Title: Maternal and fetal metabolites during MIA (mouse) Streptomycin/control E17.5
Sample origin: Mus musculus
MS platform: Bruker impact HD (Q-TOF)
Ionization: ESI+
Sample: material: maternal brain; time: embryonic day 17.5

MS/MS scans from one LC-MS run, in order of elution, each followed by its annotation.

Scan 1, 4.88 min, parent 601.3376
81.033=2 155.011=10[C3H8O5P+] 261.039=3 335.074=4
341.307=100[C21H41O3+] 342.311=20 565.320=2 566.315=3
583.325=21[C27H52O11P+ loss of H2O] 584.335=4 599.391=2
Annotation: Lipid LPI 18:0 (C27H53O12P, [M+H]+); chains and positions are not fixed. Estimated probability 0.93.

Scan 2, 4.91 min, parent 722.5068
85.101=3[C6H13+] 87.042=2 89.061=12[C4H9O2+] 121.065=4[C8H9O+]
131.067=2 133.088=13[C6H13O3+] 134.092=2 135.080=2[C9H11O+]
163.115=3 165.091=3[C10H13O2+] 177.115=4 200.102=1
209.117=3[C12H17O3+] 211.131=2 247.206=13[C17H27O+] 248.212=2
261.224=3[C18H29O+] 273.225=2[C19H29O+] 291.235=16[C19H31O2+] 309.199=2
325.183=2[C21H25O3+] 335.258=1 341.309=1[C21H41O3+] 641.353=4
705.479=7[C37H69O12+ loss of NH3] 706.478=5[C36H68NO12+ loss of CH4] 719.534=2 722.507=100[C37H72NO12+ precursor]
Annotation: Ion formula C37H72NO12+; adduct and structure open. Estimated probability 0.97.

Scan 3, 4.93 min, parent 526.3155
88.040=11[C3H6NO2+] 106.051=16[C3H8NO3+] 125.001=4 155.012=12[C3H8O5P+]
173.022=6[C3H10O6P+] 184.075=42[C5H15NO4P+] 185.076=3 260.050=3
308.299=3 341.306=100[C21H41O3+] 342.309=17 343.313=3
354.302=10[C21H40NO3+] 421.272=14[C21H42O6P+] 422.275=3 508.303=18[C24H47NO8P+ loss of H2O]
509.313=5 524.372=23 526.313=35[C24H49NO9P+ precursor]
Annotation: Lipid LPS 18:0 (C24H48NO9P, [M+H]+); chains and positions are not fixed. Estimated probability 0.92.

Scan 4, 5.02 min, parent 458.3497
85.104=5 89.063=10 109.064=2 121.066=23[C8H9O+]
133.089=20 134.090=2 135.124=3 147.079=3
149.099=2 165.091=21[C10H13O2+] 209.119=6[C12H17O3+] 247.180=3
247.209=11[C17H27O+] 271.162=3 291.234=6 292.240=3
315.181=52[C16H27O6+] 316.186=7 320.691=2 327.184=2
393.196=4 416.216=3 417.216=2 426.445=2
441.232=4 441.322=100[C25H45O6+ loss of NH3] 442.328=22 458.349=55[C25H48NO6+ precursor]
Annotation: Likely formula C25H44O6 ([M+NH4]+, ion C25H48NO6+). Likely class: Benzene and substituted derivatives. Estimated probability 0.96.
Chance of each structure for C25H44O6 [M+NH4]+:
- CCCCCCC(C)(C)c1ccc(OCCOCCOCCOCCOCCO)cc1 0.50
- CCCCCCCCCc1ccc(OCCOCCOCCOCCOCCO)cc1 0.06
- CCC(C)CCC(CC)c1ccc(OCCOCCOCCOCCOCCO)cc1 0.04
- CCCCCC(C)(CC)c1ccc(OCCOCCOCCOCCOCCO)cc1 0.04
- not listed 0.36

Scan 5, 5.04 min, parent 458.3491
85.100=2 89.060=7 121.065=18[C8H9O+] 133.087=24
147.080=6 165.090=16 173.136=2 177.115=4
183.951=2 209.124=5 227.131=6[C12H19O4+] 247.209=11[C17H27O+]
248.209=4 284.029=2 291.237=8 292.236=5
315.144=5 315.182=37[C16H27O6+] 316.186=9 393.203=8
397.192=3 439.241=4 441.232=3 441.322=100[C25H45O6+ loss of NH3]
442.329=21 443.326=4 456.266=3 458.350=45[C25H48NO6+ precursor]
Annotation: Likely formula C25H44O6 ([M+NH4]+, ion C25H48NO6+). Likely class: Benzene and substituted derivatives. Estimated probability 0.95.
Chance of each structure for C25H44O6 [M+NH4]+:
- CCCCCCC(C)(C)c1ccc(OCCOCCOCCOCCOCCO)cc1 0.50
- CCCCCCCCCc1ccc(OCCOCCOCCOCCOCCO)cc1 0.06
- CCC(C)CCC(CC)c1ccc(OCCOCCOCCOCCOCCO)cc1 0.04
- CCCCCC(C)(CC)c1ccc(OCCOCCOCCOCCOCCO)cc1 0.04
- not listed 0.36

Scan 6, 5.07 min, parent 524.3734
86.097=2 104.108=15[C5H14NO+] 125.001=4[C2H6O4P+] 184.075=49[C5H15NO4P+]
185.078=3 258.112=2 341.309=4[C21H41O3+] 506.363=4[C26H53NO6P+ loss of H2O]
524.373=100[C26H55NO7P+ precursor]
Annotation: LPC 18:0, C26H54NO7P, [M+H]+; lysophosphatidylcholine by its class-specific fragments.

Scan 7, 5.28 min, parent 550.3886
86.097=2 104.109=12[C5H14NO+] 125.001=7[C2H6O4P+] 169.017=2
184.074=69[C5H15NO4P+] 185.076=4 186.082=2 212.892=2
258.119=5 367.322=4[C23H43O3+] 369.666=1 387.998=2
462.262=3 469.229=1 480.745=1 481.260=2
532.294=2 532.365=3 547.354=2 548.303=1
550.387=100[C28H57NO7P+ precursor]
Annotation: LPC 20:1, C28H56NO7P, [M+H]+; lysophosphatidylcholine by its class-specific fragments. The chain is known only by its carbons and double bonds.

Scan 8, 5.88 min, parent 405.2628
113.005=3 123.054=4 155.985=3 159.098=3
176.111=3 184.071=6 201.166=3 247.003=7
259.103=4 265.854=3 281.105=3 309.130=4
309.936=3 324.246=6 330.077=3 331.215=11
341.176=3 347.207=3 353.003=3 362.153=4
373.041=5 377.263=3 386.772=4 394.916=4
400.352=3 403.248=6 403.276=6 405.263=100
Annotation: No annotation.

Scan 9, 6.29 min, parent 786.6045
146.984=6[C4H4O4P+] 184.045=3 184.075=100[C5H15NO4P+] 185.060=4
185.079=6 186.074=2 193.052=2 402.121=2
577.515=2 600.500=3 603.544=9 605.543=11
723.503=5 724.497=6 725.472=2 738.383=2
782.576=11 783.574=16 784.582=4 786.605=26[C44H85NO8P+ precursor]
Annotation: Ion formula C44H85NO8P+; adduct and structure open. Likely class: Glycerophospholipids. Estimated probability 1.00.

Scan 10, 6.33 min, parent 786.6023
124.998=4 146.981=3 184.076=100[C5H15NO4P+] 185.079=3
265.254=4 578.451=3 600.509=4 603.532=5
605.549=10 723.503=4 726.521=2 782.580=10
783.574=12 784.543=2 784.583=4 786.603=22[C44H85NO8P+ precursor]
Annotation: Ion formula C44H85NO8P+; adduct and structure open. Likely class: Glycerophospholipids. Estimated probability 0.99.

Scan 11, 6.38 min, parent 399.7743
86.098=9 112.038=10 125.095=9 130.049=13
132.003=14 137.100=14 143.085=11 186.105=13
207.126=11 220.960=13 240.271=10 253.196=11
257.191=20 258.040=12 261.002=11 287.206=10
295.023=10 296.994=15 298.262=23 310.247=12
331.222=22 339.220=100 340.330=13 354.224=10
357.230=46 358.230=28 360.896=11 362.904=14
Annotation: Unassigned.

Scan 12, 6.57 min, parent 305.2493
81.070=4[C6H9+] 93.071=4[C7H9+] 95.085=6[C7H11+] 105.072=3[C8H9+]
107.084=2 121.102=6[C9H13+] 123.118=4[C9H15+] 131.088=3[C10H11+]
135.118=4[C10H15+] 137.131=2 149.097=3[C10H13O+] 149.134=3[C11H17+]
151.148=3 153.091=3 161.097=4[C11H13O+] 163.151=3[C12H19+]
167.109=3[C10H15O2+] 177.164=3[C13H21+] 191.181=4[C14H23+] 203.181=3[C15H23+]
207.143=3 221.154=9[C14H21O2+ loss of C6H12] 235.172=6[C15H23O2+ loss of C5H10] 259.211=2
269.228=6[C20H29+ loss of 2 H2O] 287.240=11[C20H31O+ loss of H2O] 288.246=2 305.249=100[C20H33O2+ precursor]
Annotation: Ion formula C20H33O2+; adduct and structure open. Likely class: Fatty Acyls. Estimated probability 1.00.

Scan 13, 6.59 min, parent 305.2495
81.071=3[C6H9+] 93.069=6[C7H9+] 95.085=3 107.088=2[C8H11+]
109.102=5[C8H13+] 119.087=4[C9H11+] 121.103=5[C9H13+] 133.101=5[C10H13+]
135.120=4 145.106=5 151.148=5 161.132=3[C12H17+]
167.107=4[C10H15O2+] 177.166=5[C13H21+] 181.123=2[C11H17O2+] 191.180=3[C14H23+]
193.124=3[C12H17O2+] 205.201=2 207.140=6[C13H19O2+ loss of C7H14] 209.154=2[C13H21O2+ loss of C7H12]
221.156=9[C14H21O2+ loss of C6H12] 223.176=2 235.170=5[C15H23O2+ loss of C5H10] 245.229=3[C18H29+ loss of C2H4O2]
259.209=2[C18H27O+ loss of C2H6O] 269.228=4[C20H29+ loss of 2 H2O] 287.239=14[C20H31O+ loss of H2O] 305.249=100[C20H33O2+ precursor]
Annotation: Ion formula C20H33O2+; adduct and structure open. Likely class: Fatty Acyls. Estimated probability 1.00.

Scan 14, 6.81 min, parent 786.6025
125.002=3 146.984=7[C4H4O4P+] 184.074=100[C5H15NO4P+] 185.076=9
186.079=2 603.540=3 605.546=3 606.563=5
723.498=3 724.508=2 782.563=6 783.572=9
784.585=4 786.601=29[C44H85NO8P+ precursor]
Annotation: Ion formula C44H85NO8P+; adduct and structure open. Likely class: Glycerophospholipids. Estimated probability 0.98.

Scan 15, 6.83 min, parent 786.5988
146.983=7 184.075=100[C5H15NO4P+] 185.078=5 186.079=3
577.515=2 599.481=2 603.534=7 604.535=3
605.554=8[C39H73O4+] 724.501=2 782.564=8 783.570=16
784.570=3 786.602=32[C44H85NO8P+ precursor]
Annotation: Ion formula C44H85NO8P+; adduct and structure open. Likely class: Glycerophospholipids. Estimated probability 0.98.

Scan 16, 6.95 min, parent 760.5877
125.001=5[C2H6O4P+] 184.075=100[C5H15NO4P+] 185.079=7 760.586=69
Annotation: Likely formula C42H82NO8P ([M+H]+, ion C42H83NO8P+). Likely class: Glycerophospholipids. Estimated probability 0.96.

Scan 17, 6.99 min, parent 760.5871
125.000=3 184.075=100[C5H15NO4P+] 185.079=7 760.586=36[C42H83NO8P+ precursor]
Annotation: Likely formula C42H82NO8P ([M+H]+, ion C42H83NO8P+). Likely class: Glycerophospholipids. Estimated probability 0.94.

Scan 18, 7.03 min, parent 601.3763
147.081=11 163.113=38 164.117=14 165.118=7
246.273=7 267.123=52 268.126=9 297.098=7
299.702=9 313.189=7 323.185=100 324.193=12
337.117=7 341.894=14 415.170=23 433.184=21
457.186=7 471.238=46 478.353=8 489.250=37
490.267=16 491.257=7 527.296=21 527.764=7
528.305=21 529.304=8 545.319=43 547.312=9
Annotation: Unknown.

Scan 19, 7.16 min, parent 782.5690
104.108=3 121.028=3 125.003=11 146.983=15[C2H5NaO4P+]
184.077=100[C12H10NO+] 185.083=4 204.088=7[C8H14NO5+] 251.257=4
262.251=5[C16H33NNa+] 274.097=4 275.013=3 280.270=3
292.106=4 292.304=3 366.140=15 389.303=4
479.355=4[C25H52O6P+] 504.353=4 599.505=13 648.380=3
684.621=3 723.499=7[C39H73NaO8P+ loss of C3H9N] 752.747=3 779.560=4
780.056=3 780.588=4 780.638=4 782.567=37[C42H82NNaO8P+ precursor]
Annotation: Ion formula C42H82NNaO8P+; adduct and structure open. Likely class: Glycerophospholipids. This ion alone may not settle the call. Estimated probability 0.96.

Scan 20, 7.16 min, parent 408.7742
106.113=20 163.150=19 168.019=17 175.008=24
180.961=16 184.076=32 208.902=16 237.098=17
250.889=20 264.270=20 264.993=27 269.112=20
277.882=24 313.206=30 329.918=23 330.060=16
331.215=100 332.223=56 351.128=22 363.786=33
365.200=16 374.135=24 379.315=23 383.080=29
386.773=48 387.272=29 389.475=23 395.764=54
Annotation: Unknown.

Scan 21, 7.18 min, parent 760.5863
125.002=3 184.075=100[C5H15NO4P+] 185.077=5 760.586=47[C42H83NO8P+ precursor]
Annotation: Likely formula C42H82NO8P ([M+H]+, ion C42H83NO8P+). Likely class: Glycerophospholipids. Estimated probability 0.94.

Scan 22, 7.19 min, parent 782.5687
124.998=4 146.984=12 184.075=100 185.079=3
186.083=4 204.083=9[C15H10N+] 216.006=4 233.025=4
262.248=5 264.146=3 292.098=4 366.139=10
478.326=3 504.346=3 546.520=3 548.696=4
564.530=3 578.526=5 599.492=8 600.517=4
604.542=4 723.491=12 744.581=4 779.346=4
779.514=7 780.064=5 780.584=8 782.570=59[C42H82NNaO8P+ precursor]
Annotation: Ion formula C42H82NNaO8P+; adduct and structure open. Likely class: Glycerophospholipids. This ion alone may not settle the call. Estimated probability 0.98.
